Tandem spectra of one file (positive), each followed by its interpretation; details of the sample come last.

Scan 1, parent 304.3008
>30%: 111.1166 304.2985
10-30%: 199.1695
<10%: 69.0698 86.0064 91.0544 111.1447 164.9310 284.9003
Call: Ion formula C21H38N+; adduct and structure open. (p = 0.97).
Annotated peaks: 304.2985 precursor | 111.1166 C8H15+ | 91.0544 C7H7+ | 69.0698 C5H9+

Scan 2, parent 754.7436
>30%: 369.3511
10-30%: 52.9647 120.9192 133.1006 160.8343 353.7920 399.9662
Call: [M+NH4]+ of CE 24:0, C51H92O2 (rule-based lipid annotation).
Annotated peaks: 369.3511 C27H45+ | 133.1006 C10H13+

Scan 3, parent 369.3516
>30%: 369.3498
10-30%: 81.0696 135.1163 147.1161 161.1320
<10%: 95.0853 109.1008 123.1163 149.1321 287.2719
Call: Ion formula C27H45+; adduct and structure open. Class: Steroids and steroid derivatives. Possibly formed in the source. (p = 1.00).
Annotated peaks: 369.3498 precursor | 287.2719 C21H35+ loss of C6H10 | 161.1320 C12H17+ | 149.1321 C11H17+ | 147.1161 C11H15+ | 135.1163 C10H15+ | 123.1163 C9H15+ | 109.1008 C8H13+ | 95.0853 C7H11+ | 81.0696 C6H9+

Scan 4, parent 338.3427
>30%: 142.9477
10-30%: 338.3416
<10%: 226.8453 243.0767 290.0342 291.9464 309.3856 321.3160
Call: No annotation.

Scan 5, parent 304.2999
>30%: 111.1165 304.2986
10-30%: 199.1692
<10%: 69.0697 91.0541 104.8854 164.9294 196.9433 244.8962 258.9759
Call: Ion formula C21H38N+; adduct and structure open. (p = 0.97).
Annotated peaks: 304.2986 precursor | 111.1165 C8H15+ | 91.0541 C7H7+ | 69.0697 C5H9+

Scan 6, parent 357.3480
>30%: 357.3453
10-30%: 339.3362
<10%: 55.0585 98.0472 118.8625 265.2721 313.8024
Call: Unknown.

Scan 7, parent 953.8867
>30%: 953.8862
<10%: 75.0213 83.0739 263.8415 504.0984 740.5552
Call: Unknown.

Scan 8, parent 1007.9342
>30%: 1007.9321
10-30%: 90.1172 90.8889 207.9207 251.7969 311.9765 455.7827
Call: Not annotated.

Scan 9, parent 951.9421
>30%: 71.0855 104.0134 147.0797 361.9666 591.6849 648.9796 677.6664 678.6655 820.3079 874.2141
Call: Unknown.

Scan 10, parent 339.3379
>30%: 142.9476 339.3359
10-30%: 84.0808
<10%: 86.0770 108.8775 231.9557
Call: Not annotated.

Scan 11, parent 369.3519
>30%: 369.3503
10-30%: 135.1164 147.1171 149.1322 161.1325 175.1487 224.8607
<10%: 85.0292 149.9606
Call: Ion formula C27H45+; adduct and structure open. (p = 0.98).
Annotated peaks: 369.3503 precursor | 161.1325 C12H17+ | 149.1322 C11H17+ | 147.1171 C11H15+ | 135.1164 C10H15+
Structure candidates for C27H44 [M+H]+, most likely first: CC(C)CCCC(C)C1CCC2C3=C(CCC21C)C1(C)CCCCC1=CC3 (0.26) | not listed (0.74)

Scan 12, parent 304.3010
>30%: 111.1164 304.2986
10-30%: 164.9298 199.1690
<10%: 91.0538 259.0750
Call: Ion formula C21H38N+; adduct and structure open. (p = 0.97).
Annotated peaks: 304.2986 precursor | 111.1164 C8H15+ | 91.0538 C7H7+

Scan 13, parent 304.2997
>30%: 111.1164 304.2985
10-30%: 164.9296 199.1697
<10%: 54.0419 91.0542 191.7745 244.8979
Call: Ion formula C21H38N+; adduct and structure open. (p = 0.97).
Annotated peaks: 304.2985 precursor | 111.1164 C8H15+ | 91.0542 C7H7+

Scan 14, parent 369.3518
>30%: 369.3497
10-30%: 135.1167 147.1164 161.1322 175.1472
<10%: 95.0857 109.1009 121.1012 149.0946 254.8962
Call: Ion formula C27H45+; adduct and structure open. (p = 0.96).
Annotated peaks: 369.3497 precursor | 175.1472 C13H19+ | 161.1322 C12H17+ | 147.1164 C11H15+ | 135.1167 C10H15+ | 121.1012 C9H13+ | 109.1009 C8H13+ | 95.0857 C7H11+

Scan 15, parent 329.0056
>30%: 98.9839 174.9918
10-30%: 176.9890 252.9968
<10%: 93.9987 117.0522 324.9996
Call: Unknown.

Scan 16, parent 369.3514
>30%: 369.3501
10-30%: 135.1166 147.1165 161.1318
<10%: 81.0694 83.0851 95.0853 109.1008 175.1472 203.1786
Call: Ion formula C27H45+; adduct and structure open. Class: Steroids and steroid derivatives. (p = 1.00).
Annotated peaks: 369.3501 precursor | 203.1786 C15H23+ | 175.1472 C13H19+ | 161.1318 C12H17+ | 147.1165 C11H15+ | 135.1166 C10H15+ | 109.1008 C8H13+ | 95.0853 C7H11+ | 83.0851 C6H11+ | 81.0694 C6H9+

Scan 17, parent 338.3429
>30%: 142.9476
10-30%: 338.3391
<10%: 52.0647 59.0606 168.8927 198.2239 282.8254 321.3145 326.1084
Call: No confident match or formula.

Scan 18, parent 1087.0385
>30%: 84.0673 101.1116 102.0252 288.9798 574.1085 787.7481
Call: No confident match or formula.

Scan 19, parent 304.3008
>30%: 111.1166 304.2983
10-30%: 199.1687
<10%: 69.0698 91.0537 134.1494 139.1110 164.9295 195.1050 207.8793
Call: Ion formula C21H38N+; adduct and structure open. (p = 0.97).
Annotated peaks: 304.2983 precursor | 111.1166 C8H15+ | 91.0537 C7H7+ | 69.0698 C5H9+

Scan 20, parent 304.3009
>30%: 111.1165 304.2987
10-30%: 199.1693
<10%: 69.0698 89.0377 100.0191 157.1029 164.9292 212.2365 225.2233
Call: Ion formula C21H38N+; adduct and structure open. (p = 0.97).
Annotated peaks: 304.2987 precursor | 212.2365 C14H30N+ loss of C7H8 | 111.1165 C8H15+ | 89.0377 C7H5+ | 69.0698 C5H9+

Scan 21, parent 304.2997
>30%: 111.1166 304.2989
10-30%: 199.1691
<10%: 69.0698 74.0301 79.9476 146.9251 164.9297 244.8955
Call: Ion formula C21H38N+; adduct and structure open. (p = 0.97).
Annotated peaks: 304.2989 precursor | 111.1166 C8H15+ | 69.0698 C5H9+

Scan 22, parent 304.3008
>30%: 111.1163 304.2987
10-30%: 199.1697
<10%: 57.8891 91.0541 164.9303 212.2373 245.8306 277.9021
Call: Ion formula C21H38N+; adduct and structure open. (p = 0.97).
Annotated peaks: 304.2987 precursor | 212.2373 C14H30N+ loss of C7H8 | 111.1163 C8H15+ | 91.0541 C7H7+

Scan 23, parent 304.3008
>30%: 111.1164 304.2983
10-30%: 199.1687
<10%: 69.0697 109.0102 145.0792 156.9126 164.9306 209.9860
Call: Ion formula C21H38N+; adduct and structure open. (p = 0.97).
Annotated peaks: 304.2983 precursor | 111.1164 C8H15+ | 69.0697 C5H9+

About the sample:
Organism or sample type: Homo sapiens
Acquired on: Thermo Q Exactive Orbitrap
This injection: genotype: THEM6 overexpression; material: prostate cancer cells; strain: CWR22res; extract: butanol-methanol 1:1; condition: CWR22res_T6_OE; chromatography: Reversed phase; Acquity CSH C18 (100 x 2.1mm, 1.7um)
Dataset: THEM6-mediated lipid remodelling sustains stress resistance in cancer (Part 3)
